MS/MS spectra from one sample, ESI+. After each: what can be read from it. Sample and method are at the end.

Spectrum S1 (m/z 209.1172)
very strong (> 50 %):
191.1067 [C12H15O2+ loss of H2O]
strong (15–50 %):
163.1118 [C11H15O+ loss of CH2O2]
medium (4–15 %):
107.0855 [C8H11+] / 121.0648 [C8H9O+ loss of C4H8O2] / 121.1012 [C9H13+ loss of C3H4O3] / 135.0441 [C8H7O2+ loss of C4H10O] / 135.1168 [C10H15+ loss of C2H2O3] / 145.1013 [C11H13+ loss of CH2O2 + H2O] / 149.0598 [C9H9O2+ loss of C3H8O]
Annotation: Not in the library, but it fragments like Loliolide (CC1(C)CC(O)CC2(C)OC(=O)C=C12) offset by +12.0000 = +C. Formula C12H16O3, [M+H]+. The link is tentative. RT = 456 s

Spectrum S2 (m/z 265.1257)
very strong (> 50 %):
163.0577 [C10H11S+] / 191.0889 [C12H15S+ loss of C3H6O2] / 265.1249 [C15H21O2S+ precursor]
strong (15–50 %):
177.0735 [C11H13S+ loss of C4H8O2] / 190.0811 [C12H14S+•] / 219.1203 [C14H19S+ loss of CH2O2]
medium (4–15 %):
149.0421 [C9H9S+] / 175.0576 [C11H11S+ loss of C4H10O2] / 186.1404 [C14H18+•] / 205.0681 [C12H13OS+ loss of C3H8O] / 205.1219 [C13H17O2+ loss of C2H4S] / 247.1145 [C15H19OS+ loss of H2O] / 247.1339
Annotation: Ion formula C15H21O2S+; adduct and structure open. RT = 461 s

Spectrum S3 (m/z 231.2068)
very strong (> 50 %):
156.1384 [C9H18NO+ loss of C3H9NO]
strong (15–50 %):
231.2073 [C12H27N2O2+ precursor]
medium (4–15 %):
100.0756 [C5H10NO+] / 107.0856 [C8H11+] / 119.0856 [C9H11+] / 130.1587 [C8H20N+] / 143.0859 / 157.1018 / 171.1169 / 173.0966 / 185.0968 / 185.1324 / 189.1279 / 213.0916 / 213.1277 / 214.1805 [C12H24NO2+ loss of NH3]
Annotation: Ion C12H27N2O2+, likely [M+H]+ of C12H26N2O2; structure open. RT = 462 s.
Ranked candidates for C12H26N2O2 [M+H]+: 1,1-dibutyl-3-(3-hydroxypropyl)urea, CCCCN(CCCC)C(=O)NCCCO: 0.10; other: 0.90

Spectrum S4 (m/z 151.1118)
very strong (> 50 %):
151.1118 [C10H15O+ precursor]
strong (15–50 %):
133.1012 [C10H13+ loss of H2O] / 136.0883 [C9H12O+•]
medium (4–15 %):
81.0700 [C6H9+ loss of C4H6O] / 105.0699 [C8H9+ loss of C2H6O] / 109.1012 [C8H13+ loss of C2H2O] / 123.1168 [C9H15+ loss of CO]
weak (≤ 4 %):
91.0542 [C7H7+ loss of C3H8O] / 93.0698 [C7H9+ loss of C3H6O] / 95.0855 [C7H11+ loss of C3H4O] / 107.0856 [C8H11+ loss of C2H4O] / 121.0647 [C8H9O+ loss of C2H6] / 128.0193
Annotation: Ion formula C10H15O+; adduct and structure open. RT = 473 s

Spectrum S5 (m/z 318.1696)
very strong (> 50 %):
105.0336 [C7H5O+] / 163.0755 [C10H11O2+]
strong (15–50 %):
143.1068 [C8H15O2+]
medium (4–15 %):
95.0855 [C7H11+] / 107.0856 [C8H11+] / 125.0962 [C8H13O+] / 140.1071 / 158.1179 [C8H16NO2+] / 318.1714 [C18H24NO4+ precursor]
Annotation: Ion formula C18H24NO4+; adduct and structure open. RT = 480 s

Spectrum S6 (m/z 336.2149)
very strong (> 50 %):
304.1886 [C16H27NNaO3+ loss of CH4O] / 336.2149 [C17H31NNaO4+ precursor]
strong (15–50 %):
243.1592 [C13H23O4+ loss of C4H8NNa]
medium (4–15 %):
83.0493 [C5H7O+] / 114.0914 [C6H12NO+] / 130.1591 [C8H20N+] / 207.1382 [C13H19O2+] / 229.1437 [C12H21O4+] / 301.2029
Annotation: Ion formula C17H31NNaO4+; adduct and structure open. This ion alone may not settle the call. RT = 526 s

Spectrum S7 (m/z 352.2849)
very strong (> 50 %):
262.2168 [C17H28NO+ loss of C4H10O2] / 305.2715 [C20H35NO+•]
strong (15–50 %):
86.0965 [C5H12N+] / 177.1275 [C12H17O+]
medium (4–15 %):
99.0441 [C5H7O2+] / 101.0598 [C5H9O2+] / 111.0441 [C6H7O2+] / 129.0547 [C6H9O3+] / 173.0811
Annotation: Ion formula C21H38NO3+; adduct and structure open. RT = 532 s

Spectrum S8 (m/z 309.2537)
very strong (> 50 %):
292.2273 [C18H30NO2+ loss of NH3]
strong (15–50 %):
179.1431 [C12H19O+] / 309.2539 [C18H33N2O2+ precursor]
medium (4–15 %):
81.0701 [C6H9+] / 95.0856 [C7H11+] / 96.0808 [C6H10N+] / 98.0965 [C6H12N+] / 114.0914 [C6H12NO+] / 126.0914 [C7H12NO+] / 196.1697 [C12H22NO+] / 264.2324 [C17H30NO+ loss of CH3NO]
Annotation: Ion formula C18H33N2O2+; adduct and structure open. RT = 534 s

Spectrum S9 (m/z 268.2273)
very strong (> 50 %):
268.2275 [C16H30NO2+ precursor]
strong (15–50 %):
95.0856 [C7H11+] / 98.0965 [C6H12N+] / 114.0914 [C6H12NO+] / 126.0914 [C7H12NO+]
medium (4–15 %):
81.0701 [C6H9+] / 96.0808 [C6H10N+] / 123.0805 [C8H11O+] / 236.1647 / 250.2168 [C16H28NO+ loss of H2O]
weak (≤ 4 %):
79.0544 [C6H7+] / 84.0809 [C5H10N+] / 137.0962 [C9H13O+] / 137.1325 [C10H17+] / 152.1070 [C9H14NO+] / 155.1430 [C10H19O+] / 240.2322 [C15H30NO+ loss of CO] / 250.1808
Annotation: Ion formula C16H30NO2+; adduct and structure open. RT = 540 s

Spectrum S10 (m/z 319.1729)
very strong (> 50 %):
319.1727 [C19H27O2S+ precursor]
medium (4–15 %):
203.0891 [C13H15S+] / 205.1046 [C13H17S+] / 213.0732 / 214.0812 [C14H14S+•] / 215.0891 [C14H15S+] / 226.1717 [C17H22+•] / 228.0970 [C15H16S+•] / 229.1047 [C15H17S+ loss of C4H10O2] / 231.1198 [C15H19S+ loss of C4H8O2] / 247.1152 [C15H19OS+ loss of C4H8O] / 253.1589 [C18H21O+ loss of CH6OS] / 257.0993 [C16H17OS+ loss of C3H10O] / 273.1304 [C17H21OS+ loss of C2H6O]
weak (≤ 4 %):
107.0856 [C8H11+] / 217.0687 [C13H13OS+] / 231.0845 [C14H15OS+ loss of C5H12O] / 243.1201 [C16H19S+ loss of C3H8O2]
Annotation: The ion is best explained as C19H27O2S+. RT = 545 s

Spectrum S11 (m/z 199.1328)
very strong (> 50 %):
199.1328 [C11H19O3+ precursor]
strong (15–50 %):
109.1012 [C8H13+ loss of C3H6O3]
medium (4–15 %):
81.0701 [C6H9+] / 103.0753 [C5H11O2+ loss of C6H8O]
weak (≤ 4 %):
83.0857 [C6H11+] / 85.0649 [C5H9O+] / 91.0543 [C7H7+] / 93.0699 [C7H9+] / 95.0854 [C7H11+] / 99.0440 [C5H7O2+] / 107.0852 [C8H11+ loss of C3H8O3] / 111.0803 [C7H11O+ loss of C4H8O2] / 119.0855 [C9H11+ loss of C2H8O3] / 137.0963 [C9H13O+ loss of C2H6O2] / 141.1384 / 157.1013 / 158.1540 / 170.1778
Annotation: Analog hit: FA 9:2 | [M+H]+ | delta +44.0262 | +C2H4O. So [M+H]+ of C11H18O3. The link is tentative. RT = 562 s

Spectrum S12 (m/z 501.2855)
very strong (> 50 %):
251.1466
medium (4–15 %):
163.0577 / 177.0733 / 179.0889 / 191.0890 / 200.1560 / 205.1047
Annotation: No confident match or formula. RT = 568 s

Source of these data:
Source given for the study: environmental samples
Mass spectrometer: Q Exactive
Preparation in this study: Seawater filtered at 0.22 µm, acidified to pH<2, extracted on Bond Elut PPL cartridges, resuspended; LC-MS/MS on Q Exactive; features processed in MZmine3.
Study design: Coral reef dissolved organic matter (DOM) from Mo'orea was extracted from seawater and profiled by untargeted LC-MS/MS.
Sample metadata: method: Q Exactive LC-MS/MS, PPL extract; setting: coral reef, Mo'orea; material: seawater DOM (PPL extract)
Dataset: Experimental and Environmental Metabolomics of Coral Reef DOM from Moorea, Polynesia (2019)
